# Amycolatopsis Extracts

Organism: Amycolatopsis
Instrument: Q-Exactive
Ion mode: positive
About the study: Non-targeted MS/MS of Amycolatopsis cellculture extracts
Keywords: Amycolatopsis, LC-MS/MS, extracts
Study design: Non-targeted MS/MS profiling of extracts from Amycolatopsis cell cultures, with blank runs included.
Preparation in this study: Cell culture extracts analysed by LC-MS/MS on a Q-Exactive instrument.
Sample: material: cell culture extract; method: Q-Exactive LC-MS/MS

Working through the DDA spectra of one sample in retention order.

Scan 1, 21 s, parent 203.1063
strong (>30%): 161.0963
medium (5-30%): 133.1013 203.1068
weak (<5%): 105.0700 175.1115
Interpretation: Composition C13H15O2+; not identified further.
Fragment ions: 105.0700 C8H9+ loss of C5H6O2 | 133.1013 C10H13+ loss of C3H2O2 | 161.0963 C11H13O+ loss of C2H2O | 175.1115 C12H15O+ loss of CO | 203.1068 C13H15O2+ precursor

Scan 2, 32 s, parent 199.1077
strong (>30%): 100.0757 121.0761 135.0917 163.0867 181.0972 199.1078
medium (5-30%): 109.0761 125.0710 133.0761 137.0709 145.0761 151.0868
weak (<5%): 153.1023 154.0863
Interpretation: C9H15N2O3+; most likely C9H14N2O3 as [M+H]+. No structure assigned. Class: Diazines.
Ranked candidates for C9H14N2O3 [M+H]+: 4-(6-methylpyrazin-2-yl)butane-1,2,3-triol, Cc1cncc(CC(O)C(O)CO)n1: 0.16 | 2-Methyl-3-(2',3',4'-trihydroxybutyl)pyrazine, Cc1nccnc1CC(O)C(O)CO: 0.13 | not listed: 0.71
Fragment ions: 100.0757 C5H10NO+ loss of C4H5NO2 | 109.0761 C6H9N2+ loss of C3H6O3 | 121.0761 C7H9N2+ loss of C2H6O3 | 125.0710 C6H9N2O+ loss of C3H6O2 | 133.0761 C8H9N2+ loss of CH6O3 | 135.0917 C8H11N2+ loss of CH2O2 + H2O | 137.0709 C7H9N2O+ loss of C2H6O2 | 145.0761 C9H9N2+ loss of 3 H2O | 151.0868 C8H11N2O+ loss of CH4O2 | 153.1023 C8H13N2O+ loss of CH2O2 | 154.0863 C8H12NO2+ loss of CH3NO | 163.0867 C9H11N2O+ loss of 2 H2O | 181.0972 C9H13N2O2+ loss of H2O | 199.1078 C9H15N2O3+ precursor

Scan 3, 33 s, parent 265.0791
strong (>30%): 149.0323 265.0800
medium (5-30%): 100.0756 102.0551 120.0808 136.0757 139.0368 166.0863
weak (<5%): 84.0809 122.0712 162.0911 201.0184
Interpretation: C10H14N2NaO5+; most likely C10H14N2O5 as [M+Na]+. No structure assigned.
Ranked candidates for C10H14N2O5 [M+Na]+: Thymidine, Cc1cn(C2CC(O)C(CO)O2)c(=O)[nH]c1=O: 0.20 | not listed: 0.80
Fragment ions: 100.0756 C5H10NO+ | 102.0551 C4H8NO2+ | 120.0808 C8H10N+ | 136.0757 C8H10NO+ | 139.0368 C5H8NaO3+ | 149.0323 C5H6N2NaO2+ | 166.0863 C9H12NO2+ loss of CH2NNaO3 | 265.0800 C10H14N2NaO5+ precursor

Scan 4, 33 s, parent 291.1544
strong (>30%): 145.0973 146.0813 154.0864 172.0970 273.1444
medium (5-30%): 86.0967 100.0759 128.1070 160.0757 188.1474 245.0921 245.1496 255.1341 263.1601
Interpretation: Composition C12H23N2O6+; not identified further.
Fragment ions: 86.0967 C5H12N+ | 100.0759 C5H10NO+ | 128.1070 C7H14NO+ | 145.0973 C6H13N2O2+ | 146.0813 C6H12NO3+ | 154.0864 C8H12NO2+ | 160.0757 C10H10NO+ | 172.0970 C8H14NO3+ | 245.1496 C11H21N2O4+ loss of CH2O2 | 255.1341 C12H19N2O4+ loss of 2 H2O | 263.1601 C11H23N2O5+ loss of CO | 273.1444 C12H21N2O5+ loss of H2O

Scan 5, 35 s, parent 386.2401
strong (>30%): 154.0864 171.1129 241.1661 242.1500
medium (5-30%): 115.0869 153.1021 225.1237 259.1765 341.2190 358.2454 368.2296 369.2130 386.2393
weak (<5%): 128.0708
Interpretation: Ion formula probably C17H32N5O5+.
Fragment ions: 115.0869 C5H11N2O+ | 128.0708 C6H10NO2+ | 153.1021 C8H13N2O+ | 154.0864 C8H12NO2+ | 171.1129 C8H15N2O2+ | 225.1237 C11H17N2O3+ | 241.1661 C11H21N4O2+ | 242.1500 C11H20N3O3+ | 259.1765 C11H23N4O3+ | 341.2190 C16H29N4O4+ loss of CH3NO | 358.2454 C16H32N5O4+ loss of CO | 368.2296 C17H30N5O4+ loss of H2O | 369.2130 C17H29N4O5+ loss of NH3 | 386.2393 C17H32N5O5+ precursor

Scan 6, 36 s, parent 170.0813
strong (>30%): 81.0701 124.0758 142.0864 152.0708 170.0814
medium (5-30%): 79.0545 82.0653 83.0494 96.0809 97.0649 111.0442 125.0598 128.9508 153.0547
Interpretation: Composition C8H12NO3+; not identified further.
Fragment ions: 79.0545 C6H7+ loss of C2H5NO3 | 81.0701 C6H9+ loss of C2H3NO3 | 82.0653 C5H8N+ loss of C3H4O3 | 83.0494 C5H7O+ loss of C3H5NO2 | 96.0809 C6H10N+ loss of C2H2O3 | 97.0649 C6H9O+ loss of C2H3NO2 | 111.0442 C6H7O2+ loss of C2H5NO | 124.0758 C7H10NO+ loss of CH2O2 | 125.0598 C7H9O2+ loss of CH3NO | 142.0864 C7H12NO2+ loss of CO | 152.0708 C8H10NO2+ loss of H2O | 153.0547 C8H9O3+ loss of NH3 | 170.0814 C8H12NO3+ precursor

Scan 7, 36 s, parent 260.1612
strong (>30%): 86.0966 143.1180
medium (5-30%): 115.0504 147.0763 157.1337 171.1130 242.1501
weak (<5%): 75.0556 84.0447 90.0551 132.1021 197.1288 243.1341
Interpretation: C11H22N3O4+; most likely C11H21N3O4 as [M+H]+. No structure assigned.
Ranked candidates for C11H21N3O4 [M+H]+: Gly-Ile-Ala, CCC(C)C(NC(=O)CN)C(=O)NC(C)C(=O)O: 0.22 | Gly-Leu-Ala, CC(C)CC(NC(=O)CN)C(=O)NC(C)C(=O)O: 0.06 | Gly-Ala-Ile, CCC(C)C(NC(=O)C(C)NC(=O)CN)C(=O)O: 0.05 | not listed: 0.67
Fragment ions: 75.0556 C2H7N2O+ | 86.0966 C5H12N+ | 115.0504 C4H7N2O2+ | 132.1021 C6H14NO2+ | 143.1180 C7H15N2O+ | 147.0763 C5H11N2O3+ | 157.1337 C8H17N2O+ | 171.1130 C8H15N2O2+ loss of C3H7NO2 | 197.1288 C10H17N2O2+ loss of CH5NO2 | 242.1501 C11H20N3O3+ loss of H2O | 243.1341 C11H19N2O4+ loss of NH3

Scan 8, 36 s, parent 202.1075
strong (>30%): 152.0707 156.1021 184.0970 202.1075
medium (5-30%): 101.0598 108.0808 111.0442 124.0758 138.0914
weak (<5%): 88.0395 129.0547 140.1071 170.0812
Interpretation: Composition C9H16NO4+; not identified further.
Fragment ions: 101.0598 C5H9O2+ | 108.0808 C7H10N+ loss of C2H6O4 | 111.0442 C6H7O2+ loss of C3H9NO2 | 124.0758 C7H10NO+ loss of C2H6O3 | 138.0914 C8H12NO+ loss of CH2O2 + H2O | 140.1071 C8H14NO+ loss of CH2O3 | 152.0707 C8H10NO2+ loss of CH6O2 | 156.1021 C8H14NO2+ loss of CH2O2 | 170.0812 C8H12NO3+ loss of CH4O | 184.0970 C9H14NO3+ loss of H2O | 202.1075 C9H16NO4+ precursor

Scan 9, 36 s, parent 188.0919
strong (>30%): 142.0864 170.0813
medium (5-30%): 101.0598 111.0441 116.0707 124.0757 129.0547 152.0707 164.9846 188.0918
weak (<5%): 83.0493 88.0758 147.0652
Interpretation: Composition C8H14NO4+; not identified further.
Fragment ions: 83.0493 C5H7O+ | 101.0598 C5H9O2+ loss of C3H5NO2 | 111.0441 C6H7O2+ loss of C2H7NO2 | 116.0707 C5H10NO2+ loss of C3H4O2 | 124.0757 C7H10NO+ loss of CH2O2 + H2O | 129.0547 C6H9O3+ loss of C2H5NO | 142.0864 C7H12NO2+ loss of CH2O2 | 152.0707 C8H10NO2+ loss of 2 H2O | 170.0813 C8H12NO3+ loss of H2O | 188.0918 C8H14NO4+ precursor

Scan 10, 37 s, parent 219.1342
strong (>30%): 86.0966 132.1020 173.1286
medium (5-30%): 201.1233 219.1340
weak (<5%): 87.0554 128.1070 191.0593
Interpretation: Putatively Serylleucine (C9H18N2O4, [M+H]+): CC(C)CC(NC(=O)C(N)CO)C(=O)O Regioisomers cannot be ruled out by MS2.
Fragment ions: 86.0966 C5H12N+ | 87.0554 C3H7N2O+ | 132.1020 C6H14NO2+ loss of C3H5NO2 | 173.1286 C8H17N2O2+ loss of CH2O2 | 201.1233 C9H17N2O3+ loss of H2O | 219.1340 C9H19N2O4+ precursor

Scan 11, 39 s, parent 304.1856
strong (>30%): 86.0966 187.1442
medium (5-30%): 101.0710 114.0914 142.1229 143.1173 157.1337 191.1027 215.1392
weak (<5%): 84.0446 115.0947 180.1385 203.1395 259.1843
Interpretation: C13H26N3O5+; most likely C13H25N3O5 as [M+H]+. No structure assigned. Class: Polypeptides.
Ranked candidates for C13H25N3O5 [M+H]+: Leu-Ala-Thr, CC(C)CC(N)C(=O)NC(C)C(=O)NC(C(=O)O)C(C)O: 0.11 | not listed: 0.89
Fragment ions: 86.0966 C5H12N+ | 101.0710 C4H9N2O+ | 114.0914 C6H12NO+ | 142.1229 C8H16NO+ | 143.1173 C7H15N2O+ | 157.1337 C8H17N2O+ | 180.1385 C11H18NO+ | 187.1442 C9H19N2O2+ | 191.1027 C7H15N2O4+ | 203.1395 C9H19N2O3+ | 215.1392 C10H19N2O3+ loss of C3H7NO2

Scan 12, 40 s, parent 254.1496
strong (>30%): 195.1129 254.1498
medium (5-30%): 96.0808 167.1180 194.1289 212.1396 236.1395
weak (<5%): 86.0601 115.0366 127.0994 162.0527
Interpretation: C12H20N3O3+; most likely C12H19N3O3 as [M+H]+. No structure assigned.
Ranked candidates for C12H19N3O3 [M+H]+: CC(=O)NCCCC1NC(=O)C2CCCN2C1=O (in silico): 0.22 | not listed: 0.78
Fragment ions: 86.0601 C4H8NO+ | 96.0808 C6H10N+ | 167.1180 C9H15N2O+ loss of C3H5NO2 | 194.1289 C10H16N3O+ loss of C2H4O2 | 195.1129 C10H15N2O2+ loss of C2H5NO | 212.1396 C10H18N3O2+ loss of C2H2O | 236.1395 C12H18N3O2+ loss of H2O | 254.1498 C12H20N3O3+ precursor
